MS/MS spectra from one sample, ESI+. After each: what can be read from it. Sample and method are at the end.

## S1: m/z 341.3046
add_peak(57.070, 62) "C4H9+"; add_peak(69.070, 79) "C5H9+"; add_peak(81.070, 54) "C6H9+"; add_peak(83.085, 73) "C6H11+"; add_peak(95.085, 86) "C7H11+"; add_peak(97.101, 86) "C7H13+"; add_peak(109.101, 93) "C8H13+"; add_peak(111.117, 52) "C8H15+"; add_peak(123.117, 100) "C9H15+"; add_peak(298.274, 63)
Assignment: Composition C21H41O3+; not identified further. Estimated probability 1.00. Retention 7.5 min.

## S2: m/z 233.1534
add_peak(55.055, 7) "C4H7+"; add_peak(69.070, 99) "C5H9+"; add_peak(70.073, 2); add_peak(83.085, 4) "C6H11+"; add_peak(105.033, 65) "C7H5O+"; add_peak(106.037, 2); add_peak(111.117, 100) "C8H15+"; add_peak(112.120, 4); add_peak(123.044, 2); add_peak(233.154, 3) "precursor"
Assignment: Composition C15H21O2+; not identified further. Class: Benzene and substituted derivatives. Estimated probability 1.00. Retention 7.6 min.

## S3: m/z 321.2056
add_peak(55.055, 8) "C4H7+"; add_peak(57.070, 9) "C4H9+"; add_peak(69.070, 73) "C5H9+"; add_peak(81.070, 11) "C6H9+"; add_peak(89.023, 12) "C3H5O3+"; add_peak(95.086, 12) "C7H11+"; add_peak(105.033, 28) "C7H5O+"; add_peak(109.101, 9) "C8H13+"; add_peak(111.117, 100) "C8H15+"; add_peak(149.023, 14) "C8H5O3+"
Assignment: Ion C19H29O4+, likely [M+H]+ of C19H28O4; structure open. Class: Benzene and substituted derivatives. Estimated probability 0.98. Retention 7.6 min.
Possible structures for C19H28O4 [M+H]+ (probability): CC(C)C(=O)OCC(C)(C)C(OC(=O)c1ccccc1)C(C)C: 0.44; [2,2,4-trimethyl-1-(2-methylpropanoyloxy)pentyl] benzoate, CC(C)CC(C)(C)C(OC(=O)c1ccccc1)OC(=O)C(C)C: 0.03; [2,2,4-trimethyl-3-(2-methylpropanoyloxy)pentyl] benzoate, CC(C)C(=O)OC(C(C)C)C(C)(C)COC(=O)c1ccccc1 (in silico): 0.03; not listed: 0.50

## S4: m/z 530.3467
add_peak(57.070, 8) "C4H9+"; add_peak(85.065, 10) "C5H9O+"; add_peak(89.060, 8); add_peak(111.080, 8) "C7H11O+"; add_peak(133.101, 100) "C10H13+"; add_peak(149.096, 24) "C10H13O+"; add_peak(153.091, 10) "C9H13O2+"; add_peak(171.101, 19) "C9H15O3+"; add_peak(189.112, 21) "C9H17O4+"; add_peak(530.354, 10)
Assignment: Composition C31H48NO6+; not identified further. Class: Benzene and substituted derivatives. Estimated probability 0.97. Retention 7.6 min.

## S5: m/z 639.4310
add_peak(72.081, 13) "C4H10N+"; add_peak(86.096, 22) "C5H12N+"; add_peak(100.112, 100) "C6H14N+"; add_peak(228.159, 16) "C12H22NO3+"; add_peak(285.217, 12) "C15H29N2O3+"; add_peak(299.232, 25) "C16H31N2O3+"; add_peak(327.227, 26) "C17H31N2O4+"; add_peak(458.322, 6) "C23H44N3O6+"; add_peak(611.437, 30) "C32H59N4O7+ loss of CO"; add_peak(639.433, 16) "precursor"
Assignment: Ion C33H59N4O8+, likely [M+H]+ of C33H58N4O8; structure open. Class: Peptidomimetics. Estimated probability 0.99. Retention 7.7 min.
Possible structures for C33H58N4O8 [M+H]+ (probability): Sporidesmolide-I, CC(C)CC1N=C(O)C(C(C)C)N=C(O)C(C(C)C)OC(=O)C(CC(C)C)N(C)C(=O)C(C(C)C)N=C(O)C(C(C)C)OC1=O: 0.30; CC(C)CC1NC(=O)C(C(C)C)NC(=O)CC(C)COC(=O)C(CC(C)C)N(C)C(=O)C(C(C)C)NC(=O)C(C(C)C)OC1=O: 0.15; not listed: 0.55

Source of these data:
Source given for the study: built environment
Instrument: Q Exactive
Preparation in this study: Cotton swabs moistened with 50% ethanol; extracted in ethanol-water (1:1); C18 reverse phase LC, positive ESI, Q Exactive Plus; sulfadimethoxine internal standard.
Run details: setting: research building; extract: 50% ethanol; material: cloth surface swab; method: C18 positive ESI Q Exactive Plus; surface location: floor_by_exit
Project: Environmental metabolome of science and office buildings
